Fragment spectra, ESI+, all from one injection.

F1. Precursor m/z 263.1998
121.1011(9999); 263.2004(9916) C17H27O2+ precursor; 135.1168(6244) C10H15+; 93.0699(6118) C7H9+; 95.0856(5297) C7H11+; 107.0855(5078) C8H11+; 81.0700(4887) C6H9+; 149.1324(3820) C11H17+; 67.0545(3054) C5H7+; 109.1013(2937) C8H13+; 79.0544(2925) C6H7+; 87.0441(2445); 95.0489(2416) C6H7O+; 133.1012(2203) C10H13+; 69.0702(1896) C5H9+; 119.0854(1882) C9H11+; 147.1167(1781) C11H15+; 91.0544(1522) C7H7+; 227.1794(1401) C17H23+ loss of 2 H2O; 55.0547(1376) C4H7+; 105.0698(1217) C8H9+; 161.1327(1203) C12H17+; 83.0856(1190) C6H11+; 245.1900(1149) C17H25O+ loss of H2O; 123.1170(1006) C9H15+; 245.2269(1004); 149.0966(975); 131.0857(948) C10H11+.
What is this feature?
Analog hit: FA 18:3;O | [M+H-H2O]+ | delta -14.0157 | -CH2. That gives C17H27O2+. Treat the relationship as a lead only. Observed at 280 s.

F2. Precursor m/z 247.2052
247.2053(9999) C17H27O+ precursor; 121.1011(4394); 124.0868(3335); 95.0855(3105) C7H11+; 81.0699(2873) C6H9+; 147.1167(2379) C11H15+; 93.0698(2334) C7H9+; 135.1167(2263) C10H15+; 229.1948(2231) C17H25+ loss of H2O; 133.1010(2138) C10H13+; 107.0854(2073) C8H11+; 67.0545(1932) C5H7+; 79.0543(1739) C6H7+; 91.0542(1435) C7H7+; 109.1011(1343) C8H13+; 131.0854(1290) C10H11+; 119.0855(1285) C9H11+; 105.0698(1257) C8H9+; 145.1011(884) C11H13+; 81.0336(856) C5H5O+; 69.0701(646) C5H9+; 161.1323(632) C12H17+ loss of C5H10O; 83.0855(612) C6H11+; 149.1323(580) C11H17+ loss of C6H10O; 173.1322(499) C13H17+ loss of C4H10O; 187.1481(488) C14H19+ loss of C3H8O; 159.1168(460) C12H15+ loss of C5H12O; 117.0697(444) C9H9+.
Identity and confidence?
Composition C17H27O+; not identified further. Class: Fatty Acyls. Observed at 282 s.

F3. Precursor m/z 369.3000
351.2893(9999) C22H39O3+ loss of H2O; 333.2783(6176) C22H37O2+ loss of 2 H2O; 95.0855(5790) C7H11+; 81.0700(5234) C6H9+; 121.1011(3864); 93.0699(3486) C7H9+; 67.0545(3132) C5H7+; 69.0701(2873) C5H9+; 107.0854(2822) C8H11+; 119.0854(2448) C9H11+; 135.1166(2381) C10H15+; 109.1012(2369) C8H13+; 133.1010(2165) C10H13+; 79.0543(1921) C6H7+; 83.0856(1842) C6H11+; 105.0699(1775) C8H9+; 97.0647(1573) C6H9O+; 161.1322(1550) C12H17+; 145.1011(1520) C11H13+; 147.1168(1424) C11H15+; 57.0703(1421) C4H9+; 71.0857(1418) C5H11+; 221.1536(1415); 97.1011(1384) C7H13+; 91.0542(1177) C7H7+; 149.1324(1163) C11H17+; 303.2308(1148) C20H31O2+ loss of C2H10O2; 123.1166(1128) C9H15+.
Annotation?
Composition C22H41O4+; not identified further. Observed at 283 s.

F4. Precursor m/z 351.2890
95.0855(9999) C7H11+; 333.2784(9164) C22H37O2+ loss of H2O; 81.0700(8783) C6H9+; 83.0856(5717) C6H11+; 67.0545(5356) C5H7+; 121.1011(5014); 93.0699(4714) C7H9+; 69.0701(4367) C5H9+; 109.1012(4121) C8H13+; 107.0855(3974) C8H11+; 135.1168(3776) C10H15+; 119.0855(3130) C9H11+; 133.1011(3095) C10H13+; 97.1012(2849) C7H13+; 55.0547(2834) C4H7+; 79.0544(2634) C6H7+; 181.1588(2414); 351.2897(2347) C22H39O3+ precursor; 315.2673(2071) C22H35O+ loss of 2 H2O; 105.0699(2066) C8H9+; 57.0703(2002) C4H9+; 319.2269(1965); 147.1169(1949) C11H15+; 123.1167(1913) C9H15+; 149.1326(1913) C11H17+; 97.0648(1792) C6H9O+; 71.0857(1737) C5H11+; 91.0542(1730) C7H7+.
Best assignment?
Level 3: related to FA 18:2;O, with +C4H6 (+54.0470 Da). So [M+H]+ of C22H38O3. The formula is firmer than the structure. Possibly an in-source product of F3. Observed at 286 s.

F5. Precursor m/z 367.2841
349.2737(9999) C22H37O3+ loss of H2O; 179.1430(8178) C12H19O+; 331.2628(3261) C22H35O2+ loss of 2 H2O; 57.0703(2785); 81.0700(2771) C6H9+; 95.0855(2175) C7H11+; 205.1587(1841) C14H21O+; 95.0491(1595) C6H7O+; 67.0545(1555) C5H7+; 109.1012(1412) C8H13+; 147.1168(1297) C11H15+; 165.1274(1289) C11H17O+; 121.1011(1252); 350.2772(1223); 127.1117(1202); 119.0855(1184) C9H11+; 93.0699(1144) C7H9+; 69.0701(1095) C5H9+; 107.0855(1046) C8H11+; 105.0699(1045) C8H9+; 123.1169(986) C9H15+; 133.1011(918) C10H13+; 83.0856(884) C6H11+; 219.1746(788) C15H23O+; 91.0542(758) C7H7+; 131.0856(756) C10H11+; 145.1011(746) C11H13+; 79.0543(724) C6H7+.
Identity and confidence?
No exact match. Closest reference: FA 18:2;O3 ([M+H-H2O]+ 311.2217), shifted by +56.0626 (+C4H8). That gives C22H39O4+. The formula is firmer than the structure. Observed at 288 s.

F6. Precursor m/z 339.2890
321.2788(9999) C21H37O2+ loss of H2O; 165.1274(5107) C11H17O+; 95.0855(4873) C7H11+; 81.0700(4851) C6H9+; 303.2671(4130) C21H35O+ loss of 2 H2O; 71.0858(3669) C5H11+; 99.0804(3469); 69.0702(3283) C5H9+; 83.0856(2768) C6H11+; 67.0545(2464) C5H7+; 93.0699(2400) C7H9+; 121.1011(2364); 109.1012(2356) C8H13+; 177.1275(2232); 107.0855(1942) C8H11+; 135.1167(1828) C10H15+; 55.0547(1577) C4H7+; 57.0704(1523) C4H9+; 97.1011(1516) C7H13+; 123.1168(1424) C9H15+; 133.1010(1349); 139.1117(1236) C9H15O+; 119.0854(1181) C9H11+; 289.2156(1116); 149.1324(1097) C11H17+; 293.2823(1030) C20H37O+ loss of CH2O2; 147.1169(1006) C11H15+; 105.0699(958) C8H9+.
Best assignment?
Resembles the [M+H-H2O]+ spectrum of 8-hydroxy-8-(3-octyloxiran-2-yl)octanoic acid (CCCCCCCCC1OC1C(O)CCCCCCC(=O)O, m/z 297.2424); the precursor differs by +C3H6. That gives C21H39O3+. Reads as C3H6 more (longer chain). The scaffold is a hypothesis. Observed at 290 s.

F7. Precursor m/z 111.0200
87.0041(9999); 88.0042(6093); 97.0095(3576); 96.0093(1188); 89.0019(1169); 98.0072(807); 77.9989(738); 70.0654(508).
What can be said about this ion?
Not annotated. Observed at 290 s.

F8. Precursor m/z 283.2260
113.0596(9999) C6H9O2+; 97.1011(3654) C7H13+; 83.0856(3369) C6H11+; 111.0804(2971) C7H11O+; 95.0855(2937) C7H11+; 69.0701(2912) C5H9+; 81.0700(2727) C6H9+; 71.0858(2392) C5H11+; 87.0441(2337); 139.0753(2291) C8H11O2+; 57.0703(2044) C4H9+; 97.0647(1964) C6H9O+; 115.0389(1948); 107.0855(1835) C8H11+; 121.1011(1806); 109.1012(1805) C8H13+; 265.2162(1588) C17H29O2+ loss of H2O; 55.0547(1582) C4H7+; 135.1167(1567) C10H15+; 67.0545(1515) C5H7+; 93.0699(1484) C7H9+; 99.0804(1390) C6H11O+; 113.0960(1272) C7H13O+; 127.1117(1202) C8H15O+; 123.1167(1121) C9H15+; 85.1012(992) C6H13+; 89.0596(952); 219.2107(931) C16H27+ loss of CH2O2 + H2O.
Best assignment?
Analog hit: FA 16:1 | [M+H-H2O]+ | delta +46.0055 | +CH2O2. Ion formula C17H31O3+. Treat the relationship as a lead only. Observed at 290 s.

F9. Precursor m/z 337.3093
95.0855(9999) C7H11+; 81.0700(9306) C6H9+; 67.0546(5952) C5H7+; 83.0856(5122) C6H11+; 109.1012(4641) C8H13+; 121.1011(4624); 69.0702(4492) C5H9+; 107.0855(4453) C8H11+; 93.0699(4165) C7H9+; 97.1011(3730) C7H13+; 135.1167(3693) C10H15+; 305.2465(3642); 79.0544(3020) C6H7+; 55.0547(2524) C4H7+; 57.0703(2372) C4H9+; 123.1167(2236) C9H15+; 119.0855(2213) C9H11+; 149.1327(2206) C11H17+; 337.3102(2145) C22H41O2+ precursor; 89.0598(2097); 151.0966(2044); 105.0698(1929) C8H9+; 147.1169(1926) C11H15+; 71.0858(1875) C5H11+; 133.1010(1858) C10H13+; 97.0648(1671) C6H9O+; 99.0803(1444) C6H11O+; 111.0806(1413) C7H11O+.
Annotation?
Composition C22H41O2+; not identified further. Observed at 293 s.

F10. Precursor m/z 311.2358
95.0855(9999) C7H11+; 311.2357(9843) C22H31O+ precursor; 81.0700(8539) C6H9+; 109.1011(6108) C8H13+; 67.0545(5180) C5H7+; 89.0597(4541); 73.0286(4484); 199.1479(3542) C15H19+; 239.1793(3088) C18H23+ loss of C4H8O; 83.0855(2968) C6H11+; 123.1168(2868) C9H15+; 293.2524(2751); 171.1169(2734) C13H15+; 69.0702(2712) C5H9+; 121.1010(2416); 57.0703(2297) C4H9+; 133.0859(2208); 71.0858(2101) C5H11+; 135.1167(2099) C10H15+; 145.1012(1971) C11H13+; 93.0698(1931) C7H9+; 195.1746(1931) C13H23O+; 157.1014(1922) C12H13+; 119.0855(1821) C9H11+; 97.1011(1816) C7H13+; 211.1479(1749) C16H19+; 213.1639(1721) C16H21+ loss of C6H10O; 62.0605(1681).
Annotation?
Composition C22H31O+; not identified further. This ion alone may not settle the call. Observed at 293 s.

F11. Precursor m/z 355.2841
95.0855(9999) C7H11+; 323.2576(9750) C20H35O3+ loss of CH4O; 81.0700(8915) C6H9+; 305.2467(6625) C20H33O2+ loss of CH6O2; 89.0597(5239); 109.1011(5156) C8H13+; 73.0286(4902) C3H5O2+; 69.0701(4514) C5H9+; 121.1012(4353); 67.0545(4333) C5H7+; 57.0703(3867) C4H9+; 107.0855(3835) C8H11+; 93.0699(3650) C7H9+; 337.3099(3430); 83.0856(3318) C6H11+; 149.1324(3271) C11H17+; 71.0858(2993) C5H11+; 264.2679(2895); 135.1167(2646) C10H15+; 97.1011(2602) C7H13+; 133.0859(2405); 123.1166(2357) C9H15+; 133.1008(2192) C10H13+; 119.0855(2174) C9H11+; 55.0547(2099) C4H7+; 175.1483(2029) C13H19+; 319.2996(1993); 147.1168(1908) C11H15+.
Annotation?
Composition C21H39O4+; not identified further. Observed at 294 s.

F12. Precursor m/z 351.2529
319.2265(9999); 95.0855(4973) C7H11+; 301.2155(4802); 81.0700(4426) C6H9+; 121.1011(3347); 93.0699(3188) C7H9+; 119.0855(3127) C9H11+; 69.0702(2917) C5H9+; 57.0339(2903) C3H5O+; 67.0545(2876) C5H7+; 107.0854(2719) C8H11+; 145.1011(2688) C11H13+; 133.1010(2355) C10H13+; 131.0855(2226) C10H11+; 83.0856(2019) C6H11+; 161.1325(1915); 109.1011(1908) C8H13+; 135.1167(1893) C10H15+; 333.2788(1885); 79.0544(1861) C6H7+; 71.0858(1860); 105.0699(1855) C8H9+; 109.0648(1810) C7H9O+; 91.0542(1764) C7H7+; 245.1903(1708); 159.1167(1643) C12H15+; 97.1011(1637) C7H13+; 135.0805(1632) C9H11O+.
Identity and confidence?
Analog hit: FA 18:3;O2 | [M+H-H2O]+ | delta +58.0419 | +C3H6O. That gives C21H35O4+. Treat the relationship as a lead only. Observed at 296 s.

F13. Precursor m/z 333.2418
121.1011(9999); 301.2154(8964); 81.0700(8871) C6H9+; 93.0698(7763) C7H9+; 95.0854(7729) C7H11+; 107.0854(7489) C8H11+; 149.1325(7231) C11H17+; 333.2413(7089) C21H33O3+ precursor; 135.1167(5927) C10H15+; 145.1011(4875) C11H13+; 79.0544(4672) C6H7+; 131.0855(4567) C10H11+; 67.0545(4545) C5H7+; 163.1481(4436) C12H19+; 109.1011(3720) C8H13+; 119.0855(2861) C9H11+; 91.0541(2812) C7H7+; 69.0701(2776) C5H9+; 283.2051(2756); 159.1168(2534) C12H15+; 173.1324(2435) C13H17+; 83.0856(2419) C6H11+; 133.1011(2340) C10H13+; 55.0547(1964) C4H7+; 105.0698(1944) C8H9+; 57.0340(1880); 109.0647(1858) C7H9O+; 189.1274(1822) C13H17O+.
What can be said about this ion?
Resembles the [M+H]+ spectrum of FA 18:4 ethyl ester (m/z 305.2475); the precursor differs by +CO. That gives C21H32O3 ([M+H]+). The scaffold is a hypothesis. Observed at 300 s.

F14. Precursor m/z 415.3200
415.3214(9999) C27H43O3+ precursor; 289.2155(6655) C19H29O2+; 397.3100(1473) C27H41O2+ loss of H2O; 89.0597(1176); 133.0858(684); 379.2992(619) C27H39O+ loss of 2 H2O; 81.0701(606) C6H9+; 95.0855(552) C7H11+; 71.0858(529) C5H11+; 239.1793(506) C18H23+; 173.0962(503) C12H13O+; 57.0703(501) C4H9+; 107.0854(472) C8H11+; 290.2193(463); 109.1012(458) C8H13+; 69.0702(449) C5H9+; 191.1064(442); 93.0698(426) C7H9+; 83.0856(425) C6H11+; 285.1845(405); 187.1118(382); 145.1012(332) C11H13+; 97.1011(319); 201.1274(319) C14H17O+; 135.1168(308) C10H15+; 73.0287(301); 133.1009(295) C10H13+; 131.0855(287) C10H11+.
What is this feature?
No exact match. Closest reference: Colestolone, CC(C)CCCC(C)C1CC(=O)C2=C3CCC4CC(O)CCC4(C)C3CCC21C ([M+H]+ 401.3414), shifted by +13.9793 (+O -H2). That gives C27H42O3 ([M+H]+). Treat the relationship as a lead only. Observed at 301 s.

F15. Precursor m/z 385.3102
385.3100(9999) C26H41O2+ precursor; 97.0648(9687) C6H9O+; 109.0647(7646) C7H9O+; 95.0855(3388) C7H11+; 97.1011(2815) C7H13+; 81.0700(2661) C6H9+; 69.0702(2610) C5H9+; 113.0960(2341) C7H13O+; 109.1011(1950) C8H13+; 121.1012(1891); 271.2052(1795) C19H27O+; 135.1168(1683) C10H15+; 83.0856(1651) C6H11+; 107.0855(1640) C8H11+; 367.2992(1581) C26H39O+ loss of H2O; 149.1326(1499) C11H17+; 93.0699(1308) C7H9+; 123.1168(1196) C9H15+; 147.1166(1193) C11H15+; 175.1483(1182) C13H19+; 55.0547(1174) C4H7+; 173.1325(1152) C13H17+; 119.0856(1075) C9H11+; 159.1168(1052) C12H15+; 133.1012(1050) C10H13+; 137.1324(954) C10H17+; 123.0802(929) C8H11O+; 83.0492(924) C5H7O+.
Annotation?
C26H41O2+; most likely C26H40O2 as [M+H]+. No structure assigned. Class: Steroids and steroid derivatives. Observed at 301 s.
Chance of each structure for C26H40O2 [M+H]+: CC(C=CC(C)(C)O)C1CCC2C3CCC4=CC(=O)CCC4(C)C3CCC12C (10%); none of these (90%)

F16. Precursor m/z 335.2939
335.2939(9999) C22H39O2+ precursor; 179.1429(2054) C12H19O+; 279.2313(1833) C18H31O2+ loss of C4H8; 95.0855(1741) C7H11+; 81.0700(1446) C6H9+; 123.0804(1152) C8H11O+; 109.1012(896) C8H13+; 69.0701(794) C5H9+; 67.0545(788) C5H7+; 121.1011(630); 83.0856(615) C6H11+; 107.0855(599) C8H11+; 93.0698(586) C7H9+; 151.1116(556) C10H15O+; 97.1011(518) C7H13+; 55.0547(510) C4H7+; 123.1168(448) C9H15+; 101.0596(443) C5H9O2+; 317.2837(432) C22H37O+ loss of H2O; 139.1116(420) C9H15O+; 135.1167(413) C10H15+; 111.0806(372) C7H11O+; 109.0646(353) C7H9O+; 177.1274(316) C12H17O+; 149.1324(301) C11H17+; 57.0703(301) C4H9+; 97.0650(292) C6H9O+; 147.1165(282) C11H15+.
Best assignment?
Composition C22H39O2+; not identified further. Observed at 301 s.

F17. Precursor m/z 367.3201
95.0855(9999) C7H11+; 81.0700(9038) C6H9+; 67.0545(5326) C5H7+; 109.1012(5274) C8H13+; 83.0856(3096) C6H11+; 121.1012(2988); 349.2731(2940); 69.0701(2728) C5H9+; 93.0698(2726) C7H9+; 335.2941(2625) C22H39O2+ loss of CH4O; 135.1167(2469) C10H15+; 123.1168(2436) C9H15+; 97.1013(2434) C7H13+; 107.0854(2255) C8H11+; 57.0703(2202) C4H9+; 331.2621(1939); 303.2673(1881) C21H35O+ loss of C2H8O2; 133.1010(1802) C10H13+; 71.0857(1652) C5H11+; 119.0856(1501) C9H11+; 147.1167(1477) C11H15+; 55.0547(1472) C4H7+; 105.0699(1441) C8H9+; 317.2829(1386) C22H37O+ loss of CH6O2; 91.0540(1300) C7H7+; 131.0854(1250) C10H11+; 149.1326(1239) C11H17+; 145.1010(1198) C11H13+.
Which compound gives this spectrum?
Composition C23H43O3+; not identified further. Observed at 303 s.

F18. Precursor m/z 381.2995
81.0700(9999) C6H9+; 95.0855(7748) C7H11+; 348.2619(6054); 331.2637(5820) C22H35O2+ loss of CH6O2; 69.0701(5746) C5H9+; 135.1168(5502) C10H15+; 121.1009(5473); 67.0546(5175) C5H7+; 93.0699(4873) C7H9+; 109.1011(4826) C8H13+; 107.0854(4423) C8H11+; 83.0855(3916) C6H11+; 363.2859(3901); 147.1166(3696) C11H15+; 133.1015(3691) C10H13+; 119.0856(3620) C9H11+; 105.0701(3542) C8H9+; 79.0543(3195) C6H7+; 131.0854(3042) C10H11+; 145.1013(2705) C11H13+; 159.1167(2561) C12H15+; 221.1542(2447) C14H21O2+; 349.2720(2420) C22H37O3+ loss of CH4O; 381.2940(2406); 135.0806(2319) C9H11O+; 57.0340(2254) C3H5O+; 123.1169(2251) C9H15+; 173.1329(2146) C13H17+.
What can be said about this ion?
Composition C23H41O4+; not identified further. Observed at 303 s.

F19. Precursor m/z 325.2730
81.0700(9999) C6H9+; 95.0854(9965) C7H11+; 109.1011(7353) C8H13+; 67.0545(5932) C5H7+; 123.1167(4426) C9H15+; 307.2623(4001) C20H35O2+ loss of H2O; 57.0703(2009) C4H9+; 69.0701(1612) C5H9+; 83.0855(1551) C6H11+; 137.1324(1344) C10H17+; 97.1011(1094) C7H13+; 121.1011(1047); 135.1167(900) C10H15+; 55.0547(893) C4H7+; 107.0854(771) C8H11+; 93.0698(729) C7H9+; 127.1116(671) C8H15O+; 147.1167(654) C11H15+; 289.2517(645) C20H33O+ loss of 2 H2O; 133.1011(619) C10H13+; 79.0543(504) C6H7+; 308.2655(492); 119.0855(473) C9H11+; 151.1481(467) C11H19+; 181.1586(458); 149.1324(428) C11H17+.
Best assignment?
Level 3: related to FA 20:3, with +H2O (+18.0106 Da). That gives C20H37O3+. Likely change: water added: a hydrated form, or a less dehydrated ion of the same compound. Observed at 305 s.

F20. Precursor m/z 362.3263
95.0854(9999) C7H11+; 81.0699(8529) C6H9+; 109.1012(5336) C8H13+; 83.0856(4272) C6H11+; 67.0545(3535) C5H7+; 69.0701(3349) C5H9+; 97.1011(3340) C7H13+; 123.1166(3169) C9H15+; 57.0339(2876) C3H5O+; 103.0388(2215) C4H7O3+; 57.0703(1722) C4H9+; 133.1010(1532) C10H13+; 117.0545(1388) C5H9O3+; 121.1012(1371); 93.0698(1317) C7H9+; 107.0856(1301) C8H11+; 135.1171(1267) C10H15+; 119.0856(1240) C9H11+; 111.1166(1232) C8H15+; 75.0443(1229) C3H7O2+; 137.1326(1200) C10H17+; 221.2269(1191); 79.0544(1189) C6H7+; 331.2621(1166); 131.0853(1101) C10H11+; 55.0545(1083) C4H7+; 105.0699(1082) C8H9+; 145.1009(1058) C11H13+.
Which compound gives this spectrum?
C20H44NO4+; most likely C20H40O4 as [M+NH4]+. No structure assigned. Observed at 306 s.

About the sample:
Source given for the study: environmental samples
Acquired on: Q Exactive
Preparation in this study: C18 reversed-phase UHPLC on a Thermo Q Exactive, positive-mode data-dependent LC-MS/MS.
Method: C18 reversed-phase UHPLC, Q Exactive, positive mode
Title: EMP 500 Metabolomics
Accession: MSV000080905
